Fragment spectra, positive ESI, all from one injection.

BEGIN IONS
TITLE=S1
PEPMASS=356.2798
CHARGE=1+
74.060 22 C3H8NO+
81.070 4 C6H9+
95.086 5 C7H11+
102.055 32 C4H8NO2+
120.066 100 C4H10NO3+
121.069 5
356.281 15 C20H38NO4+ precursor
END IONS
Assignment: FA 16:1 amide of threonine, C20H37NO4, [M+H]+ (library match). The spectrum does not separate it from FA 16:1 amide of homoserine. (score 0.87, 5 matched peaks). RT 808 s.

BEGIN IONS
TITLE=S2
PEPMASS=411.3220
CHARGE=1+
80.049 6 C5H6N+
116.070 4
196.169 7 C12H22NO+
280.262 3
294.280 3
322.274 100 C20H36NO2+
323.277 21
411.321 38 C23H43N2O4+ precursor
END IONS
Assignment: Tentative composition C23H43N2O4+. RT 815 s.

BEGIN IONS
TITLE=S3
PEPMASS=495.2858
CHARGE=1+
79.054 9 C6H7+
81.070 10 C6H9+
107.049 30 C7H7O+
109.102 14 C8H13+
122.061 12 C7H8NO+
123.045 10 C7H7O2+
139.086 10 C7H11N2O+
140.070 23 C7H10NO2+
145.065 16 C10H9O+
147.116 11 C11H15+
157.099 14
158.081 46 C7H12NO3+
159.083 16
164.034 10 C8H6NO3+
165.066 13 C8H9N2O2+
166.050 28 C8H8NO3+
183.077 22
184.060 14 C8H10NO4+
227.140 32 C11H19N2O3+
229.159 33 C16H21O+
275.103 28 C14H15N2O4+
279.175 10 C20H23O+
459.264 16 C29H35N2O3+
477.275 94 C29H37N2O4+
478.279 24
493.268 14
493.401 15
495.286 100 C29H39N2O5+ precursor
END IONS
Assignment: Ion C29H39N2O5+, likely [M+H]+ of C29H38N2O5; structure open. RT 819 s.
Possible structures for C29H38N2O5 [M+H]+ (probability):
  Ikarugamycin epoxide, CCC1C(C)CC2C3CC4C=CC(O)=C5C(=O)NC(CCCNC(=O)C=CCC4C3C3OC3C12)C5=O (13%)
  Xanthobaccin C, CCC1CC2CC3C4CC=CC(=O)NCCCC5NC(=O)C(=C5O)C(=O)C=CC4CC(=O)C3C2C1C (7%)
  none of these (80%)

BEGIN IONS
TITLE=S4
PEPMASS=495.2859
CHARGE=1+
105.069 10 C8H9+
107.049 30 C7H7O+
109.101 14 C8H13+
121.101 14 C9H13+
122.060 11 C7H8NO+
123.045 11 C7H7O2+
123.116 9 C9H15+
133.101 9 C10H13+
140.071 19 C7H10NO2+
145.064 11 C10H9O+
147.117 14 C11H15+
158.081 41 C7H12NO3+
159.080 15 C11H11O+
165.067 16 C8H9N2O2+
166.050 28 C8H8NO3+
183.077 19 C8H11N2O3+
184.059 11 C8H10NO4+
213.164 9 C16H21+
227.140 27 C11H19N2O3+
229.158 31 C16H21O+
275.102 28 C14H15N2O4+
293.114 9 C14H17N2O5+
459.263 18 C29H35N2O3+
477.273 84 C29H37N2O4+
478.279 28
493.267 12
493.400 12
495.284 100 C29H39N2O5+ precursor
END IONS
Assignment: Ion C29H39N2O5+, likely [M+H]+ of C29H38N2O5; structure open. RT 821 s.
Possible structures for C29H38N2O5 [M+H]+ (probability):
  Ikarugamycin epoxide, CCC1C(C)CC2C3CC4C=CC(O)=C5C(=O)NC(CCCNC(=O)C=CCC4C3C3OC3C12)C5=O (13%)
  Xanthobaccin C, CCC1CC2CC3C4CC=CC(=O)NCCCC5NC(=O)C(=C5O)C(=O)C=CC4CC(=O)C3C2C1C (7%)
  none of these (80%)

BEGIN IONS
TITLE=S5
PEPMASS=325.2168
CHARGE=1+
81.070 9 C6H9+
91.054 12 C7H7+
93.070 12 C7H9+
95.086 5 C7H11+
103.054 16 C8H7+
105.070 4 C8H9+
121.101 24 C9H13+
131.049 100 C9H7O+
132.052 8
161.132 9 C12H17+
323.242 10
325.215 9 C22H29O2+ precursor
END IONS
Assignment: The ion is C22H29O2+. RT 830 s.

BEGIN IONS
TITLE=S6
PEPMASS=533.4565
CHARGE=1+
67.054 4 C5H7+
69.070 3 C5H9+
79.054 4 C6H7+
81.070 20 C6H9+
83.085 5 C6H11+
93.070 6 C7H9+
95.085 22 C7H11+
97.102 5 C7H13+
107.085 8 C8H11+
109.101 17 C8H13+
111.081 3 C7H11O+
111.115 3
119.085 4 C9H11+
121.101 9 C9H13+
123.116 9 C9H15+
133.101 6 C10H13+
135.117 6 C10H15+
137.133 8 C10H17+
145.101 4 C11H13+
147.116 3 C11H15+
149.132 4 C11H17+
151.148 4 C11H19+
163.149 4 C12H19+
173.133 4 C13H17+
501.432 5 C33H57O3+
533.456 100 C34H61O4+ precursor
END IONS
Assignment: Tentative composition C34H61O4+. RT 831 s.

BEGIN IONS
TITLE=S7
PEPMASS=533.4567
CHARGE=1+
67.055 7 C5H7+
69.070 4 C5H9+
79.054 5 C6H7+
81.070 29 C6H9+
83.086 10 C6H11+
91.055 5 C7H7+
93.070 9 C7H9+
95.086 34 C7H11+
97.065 4 C6H9O+
97.101 8 C7H13+
105.070 6 C8H9+
107.085 9 C8H11+
109.101 22 C8H13+
119.086 7 C9H11+
121.101 11 C9H13+
123.117 10 C9H15+
133.102 5 C10H13+
135.117 10 C10H15+
137.132 9 C10H17+
145.102 5 C11H13+
147.117 5 C11H15+
149.132 8 C11H17+
151.149 4 C11H19+
161.133 5 C12H17+
163.148 5 C12H19+
173.133 4 C13H17+
501.430 5 C33H57O3+
533.456 100 C34H61O4+ precursor
END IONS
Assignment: Tentative composition C34H61O4+. RT 832 s.

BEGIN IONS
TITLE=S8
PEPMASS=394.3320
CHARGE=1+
82.065 21 C5H8N+
128.070 100 C6H10NO2+
129.074 6
130.086 14 C6H12NO2+
394.331 16 C24H44NO3+ precursor
END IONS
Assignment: Tentative composition C24H44NO3+. RT 836 s.

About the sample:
Species: Pseudoalteromonas
Acquired on: impact II
This injection: extract: fresh (wet) material; material: bacterial culture from coral isolate
